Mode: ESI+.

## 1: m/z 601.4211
very strong, >50%: 181.1218 [C11H17O2+]
strong, 15-50%: 404.3065 [C29H40O+•] 163.1107 [C11H15O+] 601.4219 [precursor] 145.1001 [C11H13+] 157.1004 [C12H13+] 147.1167 [C11H15+] 107.0850 [C8H11+] 125.0596 [C7H9O2+] 159.1180 161.0955 [C11H13O+] 121.1007 133.1003 119.0858 [C9H11+] 171.1139 584.4213 [C40H56O3+•]
medium, 4-15%: 266.2017 [C20H26+•] 211.1467 [C16H19+] 583.4127 [C40H55O3+ (loss of H2O)] 109.0987 173.1310 [C13H17+] 105.0708 135.1121 185.1304 [C14H17+] 95.0841 [C7H11+] 187.1445 174.1388 93.0701 [C7H9+] 405.3068 146.1063 143.0857 [C11H11+] 131.0857 [C10H11+] 158.1078 197.1294 123.0793 [C8H11O+] 183.1143
ID: Ion formula C40H57O4+; adduct and structure open. Likely class: Prenol lipids. RT 13.4 min.

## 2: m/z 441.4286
very strong, >50%: 423.4191 [C28H55O2+ (loss of H2O)]
strong, 15-50%: 405.4085 [C28H53O+ (loss of 2 H2O)] 424.4214
medium, 4-15%: 423.3589 197.1891 [C13H25O+] 95.0854 [C7H11+] 109.1003 [C8H13+] 387.3971 [C28H51+ (loss of 3 H2O)] 406.4113 137.1317 [C10H17+] 97.1013 [C7H13+] 123.1163 [C9H15+] 151.1486 81.0701 [C6H9+]
ID: Likely formula C28H56O3 ([M+H]+, ion C28H57O3+). RT 13.6 min.

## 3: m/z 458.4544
very strong, >50%: 423.4184 [C28H55O2+ (loss of H2O + NH3)]
strong, 15-50%: 424.4219 405.4068 [C28H53O+ (loss of 2 H2O + NH3)]
medium, 4-15%: 423.3610 441.3711 95.0849 [C7H11+] 387.3971 [C28H51+ (loss of H9NO3)] 197.1890 [C13H25O+] 441.4277 [C28H57O3+ (loss of NH3)] 137.1319 [C10H17+] 406.4104 109.1007 [C8H13+] 123.1164 [C9H15+]
ID: Likely formula C28H56O3 ([M+NH4]+, ion C28H60NO3+). Likely class: Fatty Acyls. RT 13.6 min.

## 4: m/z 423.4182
very strong, >50%: 423.4180 [precursor]
strong, 15-50%: 405.4075 [C28H53O+ (loss of H2O)] 197.1888 [C13H25O+] 95.0847 [C7H11+] 387.3965 [C28H51+ (loss of 2 H2O)] 109.1002 [C8H13+]
medium, 4-15%: 123.1167 [C9H15+] 97.1014 [C7H13+] 137.1314 [C10H17+] 151.1480 [C11H19+] 406.4105 191.1787 [C14H23+] 81.0693 [C6H9+] 121.0995 135.1160 [C10H15+] 231.1742 225.2211 [C15H29O+] 149.1314 111.1167 [C8H15+] 205.1930 [C15H25+] 177.1630 [C13H21+] 169.1570 [C11H21O+] 217.1942 [C16H25+]
weak, <4%: 205.1587 125.1315 [C9H17+] 203.1799 388.3980 179.1770 85.1005 [C6H13+] 405.3488 83.0843 [C6H11+] 163.1472 [C12H19+] 219.1734 245.1885 219.2068 309.3139 [C21H41O+]
ID: Ion formula C28H55O2+; adduct and structure open. Possibly an in-source product of scan 2. RT 13.6 min.

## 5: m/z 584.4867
very strong, >50%: 138.0905 [C8H12NO+] 532.4702 260.2355 [C18H30N+]
strong, 15-50%: 272.2560 [C16H34NO2+] 243.2103 [C18H27+] 126.0908 [C7H12NO+] 566.4781 [C34H64NO5+ (loss of H2O)] 156.1008 [C8H14NO2+] 261.2220 276.2317 [C18H30NO+] 410.3237 [C24H44NO4+] 181.1218 [C11H17O2+] 119.0849 [C9H11+] 145.0994 [C11H13+] 109.1000 [C8H13+] 93.0694 [C7H9+] 95.0853 [C7H11+] 121.1006 514.4618 294.2411 [C18H32NO2+] 392.3145 133.1021 175.1481 [C13H19+] 533.4754 135.1169 [C10H15+] 231.2095 [C17H27+] 94.0647 [C6H8N+] 159.1156 [C12H15+] 259.2031 [C18H27O+] 277.2165
medium, 4-15%: 368.3150 [C22H42NO3+] 82.0651 [C5H8N+] 105.0696 [C8H9+] 131.0853 [C10H11+] 278.2463 [C18H32NO+] 81.0695 [C6H9+]
ID: Likely formula C34H65NO6 ([M+H]+, ion C34H66NO6+). RT 13.7 min.

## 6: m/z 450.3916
very strong, >50%: 415.3548 [C28H47O2+ (loss of H2O + NH3)]
strong, 15-50%: 433.3657 [C28H49O3+ (loss of NH3)] 416.3567 165.1268 [C11H17O+]
medium, 4-15%: 363.3229 [C24H43O2+ (loss of C4H9NO)] 373.3443 [C26H45O+ (loss of C2H7NO2)] 167.0672 166.1282 397.3438 [C28H45O+ (loss of 2 H2O + NH3)] 355.3323 [C26H43+ (loss of C2H9NO3)]
ID: Ion formula C28H52NO3+; adduct and structure open. RT 13.8 min.

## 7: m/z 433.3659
very strong, >50%: 397.3440 [C28H45O+ (loss of 2 H2O)]
strong, 15-50%: 379.3341 [C28H43+ (loss of 3 H2O)] 398.3459 415.3546 [C28H47O2+ (loss of H2O)]
medium, 4-15%: 173.1311 [C13H17+] 380.3382 433.3676 [precursor] 159.1163 [C12H15+] 157.1019 369.3506 [C27H45+ (loss of CH2O2 + H2O)] 416.3575
ID: Likely formula C28H48O3 ([M+H]+, ion C28H49O3+). Likely class: Steroids and steroid derivatives. RT 14.2 min.

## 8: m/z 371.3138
very strong, >50%: 129.0539 [C6H9O3+]
strong, 15-50%: 147.0658 111.0433 [C6H7O2+] 101.0597 [C5H9O2+]
medium, 4-15%: 241.1787 [C14H25O3+] 71.0851 [C5H11+] 259.1851
ID: Likely formula C22H42O4 ([M+H]+, ion C22H43O4+). RT 14.3 min.
Possible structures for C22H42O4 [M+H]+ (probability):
Di(2-ethylhexyl) adipate, CCCCC(CC)COC(=O)CCCCC(=O)OCC(CC)CCCC (0.30)
bis(2,2,4-trimethylpentyl) hexanedioate, CC(C)CC(C)(C)COC(=O)CCCCC(=O)OCC(C)(C)CC(C)C (0.05)
Dioctyl adipate, CCCCCCCCOC(=O)CCCCC(=O)OCCCCCCCC (0.04)
none of these (0.61)

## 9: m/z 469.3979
very strong, >50%: 210.1116 [C11H16NO3+] 228.1223 [C11H18NO4+]
medium, 4-15%: 322.2359 340.2453 [C19H34NO4+] 452.3740 211.1142 182.1168 [C10H16NO2+] 136.1120 [C9H14N+] 113.1320 [C8H17+] 229.1238 164.1062 [C10H14NO+]
ID: Best ion formula, uncertain: C27H53N2O4+. RT 14.4 min.

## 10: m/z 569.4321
very strong, >50%: 569.4298 [precursor] 145.1001 [C11H13+] 119.0849 [C9H11+] 135.1165 [C10H15+] 175.1475 [C13H19+] 121.0999 147.1165 [C11H15+] 133.0997 201.1634 [C15H21+]
strong, 15-50%: 159.1158 [C12H15+] 157.1008 [C12H13+] 107.0840 [C8H11+] 123.1162 197.1328 109.1002 [C8H13+] 171.1144 95.0852 [C7H11+] 173.1294 185.1318 [C14H17+] 187.1465 [C14H19+] 223.1459 [C17H19+] 211.1471 [C16H19+] 131.0836 476.3648 199.1457 [C15H19+] 285.2220 93.0691 [C7H9+] 209.1302 [C16H17+] 183.1176 213.1596 551.4229 219.1730 161.1311 105.0697 [C8H9+] 338.2638 193.1593
ID: Formula C40H56O2, ion [M+H]+. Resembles Zeaxanthin (CC(C=CC=C(C)C=CC1=C(C)CC(O)CC1(C)C)=CC=CC=C(C)C=CC=C(C)C=CC1=C(C)CC(O)CC1(C)C) but not peak for peak; possibly an isomer. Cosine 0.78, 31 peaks. RT 14.4 min.

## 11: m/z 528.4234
very strong, >50%: 255.1579 [C14H23O4+] 493.3864 [C30H53O5+ (loss of H2O + NH3)] 313.2718 [C19H37O3+]
medium, 4-15%: 494.3912 256.1589 135.1165 [C10H15+] 181.1219 [C11H17O2+] 314.2764
ID: Ion formula C30H58NO6+; adduct and structure open. Likely class: Glycerolipids. RT 14.4 min.

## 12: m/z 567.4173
very strong, >50%: 133.1004 567.4172 [precursor] 549.4077 [C40H53O+ (loss of H2O)] 283.2034 [C20H27O+] 137.0958 [C9H13O+] 145.1012 [C11H13+] 173.1307 [C13H17+] 119.0848 [C9H11+] 157.0999 [C12H13+]
strong, 15-50%: 175.1464 [C13H19+] 135.1157 [C10H15+] 159.1157 [C12H15+] 171.1156 [C13H15+] 197.1319 [C15H17+] 121.0998 187.1480 [C14H19+] 199.1465 [C15H19+] 109.0996 [C8H13+] 147.1151 [C11H15+] 309.2184 [C22H29O+] 257.1876 [C18H25O+] 201.1640 209.1296 107.0851 [C8H11+] 211.1462 [C16H19+] 271.2016 185.1336 349.2550 361.2532 469.3473 277.1943 [C21H25+] 279.2072 223.1468 [C17H19+] 183.1167 [C14H15+] 146.1067 239.1781 [C18H23+]
ID: Likely formula C40H54O2 ([M+H]+, ion C40H55O2+). RT 14.5 min.

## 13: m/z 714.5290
very strong, >50%: 271.2412 [C20H31+] 287.2364 [C20H31O+]
medium, 4-15%: 215.1781 [C16H23+] 269.2245 [C20H29+] 272.2453 175.1458 534.4839 [C34H64NO3+] 147.1172 262.2510 [C18H32N+] 288.2404 696.5383 149.1308 113.0951 [C7H13O+] 121.0992 679.4932 [C43H67O6+ (loss of H2O + NH3)] 163.1468 [C12H19+] 119.0842 [C9H11+] 257.1294 [C20H17+] 661.4758 [C43H65O5+ (loss of 2 H2O + NH3)] 516.4736 [C34H62NO2+]
ID: Likely formula C43H68O7 ([M+NH4]+, ion C43H72NO7+). RT 14.6 min.

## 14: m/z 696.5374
very strong, >50%: 696.5414 [precursor] 262.2522 [C18H32N+] 516.4778 [C34H62NO2+]
strong, 15-50%: 534.4852 [C34H64NO3+] 517.4802
medium, 4-15%: 337.2715 [C21H37O3+] 272.2568 [C16H34NO2+] 263.2562 280.2603 [C18H34NO+] 518.4932 [C34H64NO2+] 504.4787 165.1255 [C11H17O+] 95.0837 109.1017 147.1166 [C11H15+] 81.0716 135.1188 125.0948 [C8H13O+] 245.2271 229.1434 [C12H21O4+] 250.2599 241.1489 133.0994 164.1079 119.0881 197.1248 268.1132 519.5019 145.1001 [C11H13+] 269.1700 311.1784 [C24H23+] 535.4901 205.1541
weak, <4%: 647.4345 271.2106 201.1581
ID: Ion formula C40H74NO8+; adduct and structure open. RT 14.6 min.

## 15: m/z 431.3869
very strong, >50%: 413.3762 [C29H49O+ (loss of H2O)]
strong, 15-50%: 395.3658 [C29H47+ (loss of 2 H2O)] 205.1942 [C15H25+] 191.1779 [C14H23+] 414.3792 189.1633 [C14H21+] 137.1321 [C10H17+]
medium, 4-15%: 203.1779 [C15H23+] 149.1325 109.1016 [C8H13+] 95.0857 [C7H11+] 245.2268 219.2095 [C16H27+] 123.1160 [C9H15+] 177.1632 [C13H21+] 135.1153 [C10H15+] 121.1003 315.3035 [C23H39+] 396.3719 163.1472 [C12H19+] 327.3039 [C24H39+] 257.2267 207.1741 [C14H23O+] 398.3459 151.1458 193.1601 275.2380 99.0801 [C6H11O+] 221.1886 [C15H25O+] 133.1001 107.0857 [C8H11+] 273.2572 [C20H33+] 81.0700 [C6H9+] 271.2427
ID: Likely formula C29H50O2 ([M+H]+, ion C29H51O2+). RT 14.8 min.

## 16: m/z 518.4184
very strong, >50%: 441.3713 [C30H49O2+ (loss of C2H7NO2)]
strong, 15-50%: 191.1795 [C14H23+] 203.1784 [C15H23+] 442.3756
medium, 4-15%: 135.1157 [C10H15+] 161.1318 109.1011 [C8H13+] 149.1316 217.1944 [C16H25+] 159.1159 [C12H15+] 189.1643 147.1167 [C11H15+] 163.1486 175.1474 [C13H19+] 205.1925 215.1802 107.0839 [C8H11+] 201.1624 [C15H21+] 119.0833 123.1159 [C9H15+] 121.1005 95.0853 [C7H11+] 177.1633 [C13H21+] 241.1926 133.1010
ID: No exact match. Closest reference: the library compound, CC(=O)OC1CC(=O)C2(C)C(CCC3(C)C2CCC2C4(C)CCC(C(C)C)=C4CCC23C)C1(C)C ([M+NH4]+ 500.4098), shifted by +18.0106 (+H2O). Ion formula C32H56NO4+. The formula is firmer than the structure. RT 14.9 min.

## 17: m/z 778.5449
very strong, >50%: 335.2570 [C21H35O3+] 321.2421 [C20H33O3+] 599.4641 [C38H63O5+]
strong, 15-50%: 581.4537 [C38H61O4+] 600.4690 261.2190 [C18H29O+] 247.2062
medium, 4-15%: 336.2613 323.2566 [C20H35O3+] 333.2448 [C24H31N+•] 337.2745 [C24H35N+•] 319.2261 [C20H31O3+] 135.1162 [C10H15+] 322.2460 95.0852 [C7H11+] 259.2052 [C18H27O+] 121.1002 582.4579 147.1168 [C11H15+] 109.1004 [C8H13+] 81.0708 149.1336 133.0999 107.0859 [C8H11+] 245.1889 [C17H25O+] 145.0998 [C11H13+] 159.1172
ID: Head-group and chain ions give monogalactosyldiacylglycerol: MGDG 17:3_18:3, C44H72O10, [M+NH4]+. RT 15.0 min.

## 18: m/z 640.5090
very strong, >50%: 313.2726 [C19H37O3+] 467.3717 [C28H51O5+]
strong, 15-50%: 349.2373 587.4697 275.2015 281.1753 [C19H23NO+•] 537.4149 229.1437 [C15H19NO+•] 605.4807
medium, 4-15%: 468.3801 437.3356 314.2764 109.1008 [C8H13+] 311.2573 [C19H35O3+] 227.1270 [C12H19O4+] 465.3589 588.4652 121.1003 441.3711 257.1897 [C18H25O+] 133.0993 407.3643 367.2510 145.0993 [C11H13+] 441.3845 95.0834 207.1385 299.1869 350.2463 [C24H32NO+] 293.2118 331.2285 93.0691 [C7H9+] 147.1166 [C11H15+] 119.0842 [C9H11+] 81.0688 [C6H9+] 163.1458
ID: Ion formula C37H70NO7+; adduct and structure open. RT 15.2 min.

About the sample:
Organism or sample type: Euphorbia lathyris
MS platform: Maxis II q-TOF
Preparation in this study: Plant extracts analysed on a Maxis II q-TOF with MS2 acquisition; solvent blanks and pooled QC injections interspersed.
Title: Various plant parts
MassIVE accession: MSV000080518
